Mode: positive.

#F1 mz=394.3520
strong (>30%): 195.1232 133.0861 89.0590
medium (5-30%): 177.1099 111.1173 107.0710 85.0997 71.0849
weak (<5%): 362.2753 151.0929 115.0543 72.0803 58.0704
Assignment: Main product ions: 195.1232 C8H19O5+, 111.1173 C8H15+, 71.0849 C5H11+. Ion C21H48NO5+, likely [M+NH4]+ of C21H44O5; structure open. RT = 17.6 min.
Ranked candidates for C21H44O5 [M+NH4]+: 2-[2-[2-(2-tridecoxyethoxy)ethoxy]ethoxy]ethanol, CCCCCCCCCCCCCOCCOCCOCCOCCO, p=0.13; 2-[2-[2-(2-tridecan-7-yloxyethoxy)ethoxy]ethoxy]ethanol, CCCCCCC(CCCCCC)OCCOCCOCCOCCO, p=0.06; CCCCCCCCCCCC(C)OCCOCCOCCOCCO (in silico), p=0.04; something else, p=0.77

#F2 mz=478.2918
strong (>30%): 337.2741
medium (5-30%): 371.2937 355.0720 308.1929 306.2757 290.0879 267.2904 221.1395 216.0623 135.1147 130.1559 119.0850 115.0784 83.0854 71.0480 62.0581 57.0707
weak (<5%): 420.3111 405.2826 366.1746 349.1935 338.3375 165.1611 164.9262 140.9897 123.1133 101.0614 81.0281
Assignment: Fragment formulas: 337.2741 C21H37O3+, 216.0623 C5H15NO6P+, 119.0850 C9H11+, 83.0854 C6H11+, 71.0480 C4H7O+, 57.0707 C4H9+. LPE 18:2, C23H44NO7P, [M+H]+; lysophosphatidylethanolamine by its class-specific fragments. RT = 17.2 min

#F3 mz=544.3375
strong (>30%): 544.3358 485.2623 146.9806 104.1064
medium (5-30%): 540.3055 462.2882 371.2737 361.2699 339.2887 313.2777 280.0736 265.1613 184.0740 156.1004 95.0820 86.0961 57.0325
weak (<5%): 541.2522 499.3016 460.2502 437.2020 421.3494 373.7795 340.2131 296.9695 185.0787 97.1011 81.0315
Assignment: Assigned ions: 485.2623 C23H43NaO7P+, 339.2887 C21H39O3+, 146.9806 C2H5NaO4P+, 104.1064 C5H14NO+, 97.1011 C7H13+, 86.0961 C5H12N+. Tentative: LPC 18:1 (C26H52NO7P, [M+Na]+). The chain is known only by its carbons and double bonds. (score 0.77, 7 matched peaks). RT = 17.6 min

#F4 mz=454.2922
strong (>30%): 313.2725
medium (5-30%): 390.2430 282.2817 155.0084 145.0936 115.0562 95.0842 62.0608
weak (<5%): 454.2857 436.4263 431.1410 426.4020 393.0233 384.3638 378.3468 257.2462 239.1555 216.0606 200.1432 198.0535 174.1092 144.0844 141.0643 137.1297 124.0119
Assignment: Assigned ions: 313.2725 C19H37O3+, 200.1432 C14H18N+, 95.0842 C7H11+, 62.0608 C2H8NO+. Lipid: LPE 16:0 (C21H44NO7P, [M+H]+). RT = 17.5 min

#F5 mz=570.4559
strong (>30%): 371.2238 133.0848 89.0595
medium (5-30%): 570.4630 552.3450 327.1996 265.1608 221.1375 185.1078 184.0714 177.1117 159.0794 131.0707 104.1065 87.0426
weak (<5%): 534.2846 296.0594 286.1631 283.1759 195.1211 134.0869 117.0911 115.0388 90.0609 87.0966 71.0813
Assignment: Fragments: 133.0848 C6H13O3+, 89.0595 C4H9O2+. Ion C29H64NO9+, likely [M+NH4]+ of C29H60O9; structure open. RT = 17.7 min.
Ranked candidates for C29H60O9 [M+NH4]+: CCCCCCCCCCCC(C)OCCOCCOCCOCCOCCOCCOCCOCCO, p=0.26; CCCCCCCCCCCCCOCCOCCOCCOCCOCCOCCOCCOCCO, p=0.14; CCCCCCCCCCC(CC)OCCOCCOCCOCCOCCOCCOCCOCCO (in silico), p=0.04; CCCCCCC(CCCCCC)OCCOCCOCCOCCOCCOCCOCCOCCO (in silico), p=0.03; something else, p=0.53

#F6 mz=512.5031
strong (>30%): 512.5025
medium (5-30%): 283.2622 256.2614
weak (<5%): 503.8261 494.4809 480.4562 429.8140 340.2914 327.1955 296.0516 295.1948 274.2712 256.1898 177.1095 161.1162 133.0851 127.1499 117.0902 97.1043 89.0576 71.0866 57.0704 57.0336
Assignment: Assigned ions: 283.2622 C18H35O2+, 256.2614 C16H34NO+, 57.0704 C4H9+. Ion formula C32H66NO3+; adduct and structure open. RT = 17.6 min

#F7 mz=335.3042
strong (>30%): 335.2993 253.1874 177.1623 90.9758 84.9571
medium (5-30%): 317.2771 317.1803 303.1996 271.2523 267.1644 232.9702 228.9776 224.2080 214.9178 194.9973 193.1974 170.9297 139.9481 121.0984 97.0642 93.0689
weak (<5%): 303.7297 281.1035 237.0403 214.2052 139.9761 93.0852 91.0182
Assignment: Not annotated. RT = 17.8 min

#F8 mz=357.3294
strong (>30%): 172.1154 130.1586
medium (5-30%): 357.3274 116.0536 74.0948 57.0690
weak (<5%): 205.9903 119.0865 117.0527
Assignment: Fragments: 172.1154 C9H18NS+, 130.1586 C8H20N+, 57.0690 C4H9+. Ion C21H45N2S+, likely [M+H]+ of C21H44N2S; structure open. Likely class: Thioureas. RT = 17.5 min.
Ranked candidates for C21H44N2S [M+H]+: CCCCCCCCCCCCNC(=S)N(CCCC)CCCC (in silico), p=0.22; something else, p=0.78

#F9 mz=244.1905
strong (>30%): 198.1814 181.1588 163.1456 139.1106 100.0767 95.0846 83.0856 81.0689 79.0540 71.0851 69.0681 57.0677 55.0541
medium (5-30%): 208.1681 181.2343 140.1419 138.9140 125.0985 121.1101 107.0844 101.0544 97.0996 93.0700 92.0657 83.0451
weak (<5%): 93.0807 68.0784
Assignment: Fragment formulas: 95.0846 C7H11+, 83.0856 C6H11+, 81.0689 C6H9+, 79.0540 C6H7+, 71.0851 C5H11+, 55.0541 C4H7+. Ion formula C13H26NO3+; adduct and structure open. RT = 17.6 min

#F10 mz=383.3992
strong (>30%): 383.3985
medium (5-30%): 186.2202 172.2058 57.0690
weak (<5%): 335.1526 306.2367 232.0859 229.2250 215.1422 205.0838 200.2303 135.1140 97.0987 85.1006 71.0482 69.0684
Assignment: Peaks explained: 229.2250 C13H29N2O+, 186.2202 C12H28N+, 172.2058 C11H26N+, 71.0482 C4H7O+, 57.0690 C4H9+. Ion formula C24H51N2O+; adduct and structure open. RT = 17.5 min

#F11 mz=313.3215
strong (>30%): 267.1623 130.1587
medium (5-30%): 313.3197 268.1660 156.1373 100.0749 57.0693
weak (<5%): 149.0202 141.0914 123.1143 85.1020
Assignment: Fragment formulas: 156.1373 C9H18NO+, 130.1587 C8H20N+, 100.0749 C5H10NO+, 57.0693 C4H9+. Ion C19H41N2O+, likely [M+H]+ of C19H40N2O; structure open. Likely class: Organic carbonic acids and derivatives. RT = 17.7 min.
Ranked candidates for C19H40N2O [M+H]+: 1,1-dibutyl-3-decylurea, CCCCCCCCCCNC(=O)N(CCCC)CCCC, p=0.28; something else, p=0.72

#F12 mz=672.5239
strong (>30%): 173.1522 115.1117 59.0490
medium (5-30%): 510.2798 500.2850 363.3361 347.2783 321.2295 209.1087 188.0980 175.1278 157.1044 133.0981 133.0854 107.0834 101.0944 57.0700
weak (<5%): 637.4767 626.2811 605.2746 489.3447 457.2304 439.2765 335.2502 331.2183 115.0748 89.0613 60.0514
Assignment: Ion C34H74NO11+, likely [M+NH4]+ of C34H70O11; structure open. RT = 17.3 min.
Ranked candidates for C34H70O11 [M+NH4]+: CCCCOC(C)COC(C)COC(C)COC(C)COC(C)COC(C)COC(C)COC(C)COC(C)COC(C)CO, p=0.20; CCCCOCC(C)OCC(C)OCC(C)OCC(C)OCC(C)OCC(C)OCC(C)OCC(C)OCC(C)OCC(C)O (in silico), p=0.18; something else, p=0.62

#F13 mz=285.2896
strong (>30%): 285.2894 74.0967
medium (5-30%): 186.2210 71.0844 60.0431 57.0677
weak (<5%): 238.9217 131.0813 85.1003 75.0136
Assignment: Fragment formulas: 74.0967 C4H12N+, 71.0844 C5H11+. Ion C17H37N2O+, likely [M+H]+ of C17H36N2O; structure open. RT = 17.5 min.
Ranked candidates for C17H36N2O [M+H]+: 1-butyl-3-dodecylurea, CCCCCCCCCCCCNC(=O)NCCCC, p=0.19; something else, p=0.81

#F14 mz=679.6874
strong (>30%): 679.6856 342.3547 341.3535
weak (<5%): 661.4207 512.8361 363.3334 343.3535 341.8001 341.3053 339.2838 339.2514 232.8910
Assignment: No annotation. RT = 17.5 min

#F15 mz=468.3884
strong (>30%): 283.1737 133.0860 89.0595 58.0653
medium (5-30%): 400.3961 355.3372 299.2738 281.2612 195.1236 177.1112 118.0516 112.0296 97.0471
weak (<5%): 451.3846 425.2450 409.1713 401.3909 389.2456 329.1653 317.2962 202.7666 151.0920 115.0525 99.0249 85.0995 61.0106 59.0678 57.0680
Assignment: Ion formula C24H54NO7+; adduct and structure open. RT = 17.3 min

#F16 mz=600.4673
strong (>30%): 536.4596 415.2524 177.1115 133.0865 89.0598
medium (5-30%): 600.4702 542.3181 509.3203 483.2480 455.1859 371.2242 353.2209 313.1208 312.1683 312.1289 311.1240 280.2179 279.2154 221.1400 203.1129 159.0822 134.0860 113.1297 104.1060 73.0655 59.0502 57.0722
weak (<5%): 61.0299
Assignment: Main product ions: 415.2524 C18H39O10+, 371.2242 C16H35O9+, 177.1115 C8H17O4+, 133.0865 C6H13O3+, 89.0598 C4H9O2+, 73.0655 C4H9O+. Ion formula C30H66NO10+; adduct and structure open. RT = 17.3 min

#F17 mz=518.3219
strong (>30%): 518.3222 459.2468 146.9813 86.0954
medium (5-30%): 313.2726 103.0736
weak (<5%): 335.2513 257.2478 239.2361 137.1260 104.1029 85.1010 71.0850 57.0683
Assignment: Main product ions: 459.2468 C21H41NaO7P+, 146.9813 C2H5NaO4P+, 86.0954 C5H12N+. Ion formula C24H50NNaO7P+; adduct and structure open. Likely class: Glycerophospholipids. RT = 17.4 min

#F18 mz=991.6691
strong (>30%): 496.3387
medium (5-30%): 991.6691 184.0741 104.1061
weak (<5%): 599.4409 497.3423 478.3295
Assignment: Fragment formulas: 184.0741 C12H10NO+, 104.1061 C5H14NO+. Ion formula C48H101N2O14P2+; adduct and structure open. Likely class: Glycerophospholipids. RT = 17.5 min

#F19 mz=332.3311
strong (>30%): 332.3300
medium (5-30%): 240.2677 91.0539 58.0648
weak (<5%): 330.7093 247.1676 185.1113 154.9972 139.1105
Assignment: Assigned ions: 240.2677 C16H34N+, 91.0539 C7H7+. Benzyl-dimethyl-tetradecylammonium, CCCCCCCCCCCCCC[N+](C)(C)Cc1ccccc1 or a close isomer (C23H42N, [M]+). Likely class: Benzene and substituted derivatives. RT = 17.6 min.
Ranked candidates for C23H42N [M]+: Benzyl-dimethyl-tetradecylammonium, CCCCCCCCCCCCCC[N+](C)(C)Cc1ccccc1, p=0.93; something else, p=0.07

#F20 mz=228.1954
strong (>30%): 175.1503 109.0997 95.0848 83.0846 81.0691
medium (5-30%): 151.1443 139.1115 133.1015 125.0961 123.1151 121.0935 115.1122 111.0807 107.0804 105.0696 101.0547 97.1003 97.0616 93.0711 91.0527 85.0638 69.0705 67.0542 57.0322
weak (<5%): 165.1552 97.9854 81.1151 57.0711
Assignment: Main product ions: 133.1015 C10H13+, 109.0997 C8H13+, 95.0848 C7H11+, 83.0846 C6H11+, 81.0691 C6H9+, 67.0542 C5H7+. Ion formula C13H26NO2+; adduct and structure open. RT = 17.2 min

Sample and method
Source: Mus musculus
Acquired on: 6545 Q-TOF LC/MS
Run details: health: ARDS model; extract: chloroform-methanol-water (1:3:1); treatment: sham (no EV treatment); latitude and longitude as deposited: 40.00 N, 83.02 W; material: bronchoalveolar lavage fluid
Dataset: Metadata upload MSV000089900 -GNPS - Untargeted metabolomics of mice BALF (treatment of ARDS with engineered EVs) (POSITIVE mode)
Keywords: BALF, Mouse, ARDS, Extracellular vesicles
